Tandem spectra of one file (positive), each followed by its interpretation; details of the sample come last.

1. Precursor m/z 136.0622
136.062 621 C5H6N5+ precursor
120.039 64
119.036 999 C5H3N4+ loss of NH3
109.050 65 C4H5N4+ loss of HCN
94.041 53 C4H4N3+ loss of CH2N2
92.025 149 C4H2N3+ loss of CH4N2
Assignment: Putatively Adenine (C5H5N5, [M+H]+): Nc1ncnc2[nH]cnc12. Class: Organoheterocyclic compounds / Imidazopyrimidines. Retention 0.3 min.

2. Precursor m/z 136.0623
136.062 630 C5H6N5+ precursor
120.040 42
119.036 999 C5H3N4+ loss of NH3
109.051 52 C4H5N4+ loss of HCN
94.040 48 C4H4N3+ loss of CH2N2
92.025 156 C4H2N3+ loss of CH4N2
Assignment: The ion is C5H6N5+. Retention 0.3 min.

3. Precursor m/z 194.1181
135.044 70 C8H7O2+ loss of C3H9N
121.065 999 C8H9O+ loss of C3H7NO
105.046 164
103.055 256 C8H7+ loss of C3H9NO2
93.069 88
91.055 101 C7H7+
77.039 43 C6H5+
Assignment: The ion is C11H16NO2+. Retention 0.4 min.

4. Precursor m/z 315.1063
315.105 999 C12H20NaO8+ precursor
229.038 40
227.021 28
174.046 28
155.034 70 C7H7O4+
153.053 52 C6H10NaO3+
149.060 346 C9H9O2+
146.024 40
137.024 70 C7H5O3+
105.034 58 C7H5O+
Assignment: Likely formula C12H20O8 ([M+Na]+, ion C12H20NaO8+). Another ion of the same compound would help confirm this. Retention 0.6 min.

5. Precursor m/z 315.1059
315.105 999 C12H20NaO8+ precursor
227.023 35
185.044 29 C8H9O5+
155.034 130 C7H7O4+
153.053 68 C6H10NaO3+
150.063 81
149.060 404 C9H9O2+
139.039 35 C7H7O3+
137.023 69 C7H5O3+
105.033 105 C7H5O+
Assignment: Likely formula C12H20O8 ([M+Na]+, ion C12H20NaO8+). Another ion of the same compound would help confirm this. Retention 0.6 min.

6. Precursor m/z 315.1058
315.104 765 C12H20NaO8+ precursor
237.025 48
203.066 49
173.045 62 C7H9O5+
155.035 70 C7H7O4+
150.064 102
149.060 999 C9H9O2+
137.023 50 C7H5O3+
105.033 490 C7H5O+
Assignment: Likely formula C12H20O8 ([M+Na]+, ion C12H20NaO8+). Another ion of the same compound would help confirm this. Retention 0.7 min.

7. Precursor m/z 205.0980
188.070 174 C11H10NO2+ loss of NH3
170.060 194 C11H8NO+ loss of H2O + NH3
146.060 999 C9H8NO+ loss of C2H5NO
144.080 440
143.073 520 C10H9N+•
142.066 306 C10H8N+ loss of CH5NO2
132.081 286 C9H10N+ (*Cc1c[nH]c2ccccc12)
130.066 203 C9H8N+ indolylmethyl (quinolinium)
118.066 919 C8H8N+ (*c1c[nH]c2ccccc12)
115.054 243 C9H7+ loss of C2H6N2O2
Assignment: [M+H]+, C11H12N2O2, c1ccc2[nH]cc(CC(N)C(=O)O)c2c1, Tryptophan [level 2]. (Organoheterocyclic compounds > Indoles and derivatives). Retention 0.9 min.

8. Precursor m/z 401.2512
401.251 999 C17H33N6O5+ precursor
272.177 60
271.177 254 C12H23N4O3+
227.141 48 C11H19N2O3+
175.119 486 C6H15N4O2+
158.094 243 C6H12N3O2+
156.115 159 C7H14N3O+
116.070 69
115.087 51 C5H11N2O+
86.097 236 C5H12N+
Assignment: Likely formula C17H32N6O5 ([M+H]+, ion C17H33N6O5+). Class: Polypeptides. Retention 1.3 min.

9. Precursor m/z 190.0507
163.058 84
162.056 999 C9H8NO2+ loss of CO
144.044 209 C9H6NO+ loss of CH2O2
116.051 188 C8H6N+ loss of C2H2O3
Assignment: C10H7NO3, seen as [M+H]+. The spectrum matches Kynurenic acid, O=C(O)c1cc(=O)c2ccccc2[nH]1 (MSI level 2). Could also be 1-oxo-1,2-dihydroisoquinoline-3-carboxylic acid (O=C(O)c1cc2ccccc2c(=O)[nH]1). (Quinolines and derivatives). Retention 1.3 min.

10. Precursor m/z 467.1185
305.066 515 C15H13O7+
287.056 419 C15H11O6+
260.064 210
259.061 999 C14H11O5+
231.066 531 C13H11O4+
195.030 227 C9H7O5+
167.035 150 C8H7O4+
153.019 750 C7H5O4+
149.024 541 C8H5O3+
123.044 268 C7H7O2+
Assignment: [M+H]+ of C21H22O12: Taxifolin 7-glucoside, O=C1c2c(O)cc(OC3OC(CO)C(O)C(O)C3O)cc2OC(c2ccc(O)c(O)c2)C1O, or an isomer much like it. Class: Flavonoids. Retention 1.9 min.
Candidates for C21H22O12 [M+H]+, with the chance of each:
0.09 Taxifolin 7-glucoside, O=C1c2c(O)cc(OC3OC(CO)C(O)C(O)C3O)cc2OC(c2ccc(O)c(O)c2)C1O
0.05 Taxifolin-3-glucoside, O=C1c2c(O)cc(O)cc2OC(c2ccc(O)c(O)c2)C1OC1OC(CO)C(O)C(O)C1O
0.04 O=C1c2c(O)cc(O)cc2OC(c2ccc(O)c(OC3OC(CO)C(O)C(O)C3O)c2)C1O
0.82 something else

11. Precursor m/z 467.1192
305.066 380 C15H13O7+
287.056 360 C15H11O6+
260.064 173
259.061 999 C14H11O5+
231.066 549 C13H11O4+
195.030 262 C9H7O5+
167.034 144 C8H7O4+
153.019 768 C7H5O4+
149.024 443 C8H5O3+
123.045 234 C7H7O2+
Assignment: [M+H]+ of C21H22O12: Taxifolin 7-glucoside, O=C1c2c(O)cc(OC3OC(CO)C(O)C(O)C3O)cc2OC(c2ccc(O)c(O)c2)C1O, or an isomer much like it. Class: Flavonoids. Retention 1.9 min.
Candidates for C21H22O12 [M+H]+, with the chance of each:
0.09 Taxifolin 7-glucoside, O=C1c2c(O)cc(OC3OC(CO)C(O)C(O)C3O)cc2OC(c2ccc(O)c(O)c2)C1O
0.05 Taxifolin-3-glucoside, O=C1c2c(O)cc(O)cc2OC(c2ccc(O)c(O)c2)C1OC1OC(CO)C(O)C(O)C1O
0.04 O=C1c2c(O)cc(O)cc2OC(c2ccc(O)c(OC3OC(CO)C(O)C(O)C3O)c2)C1O
0.82 something else

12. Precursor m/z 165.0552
148.049 44
147.044 519 C9H7O2+ loss of H2O
120.053 87
119.049 999 C8H7O+ loss of CH2O2
105.044 48
95.050 91 C6H7O+ loss of C3H2O2
91.055 989 C7H7+ loss of C2H2O3
89.039 80 C7H5+ loss of C2H4O3
Assignment: The ion is C9H9O3+. Class: Cinnamic acids and derivatives. Retention 2.0 min.

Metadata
Source given for the study: food metagenome
MS platform: maXis
Method: dilution 1x
Material: thyme
Study: GFOP - subsets - Qemistree
Accession: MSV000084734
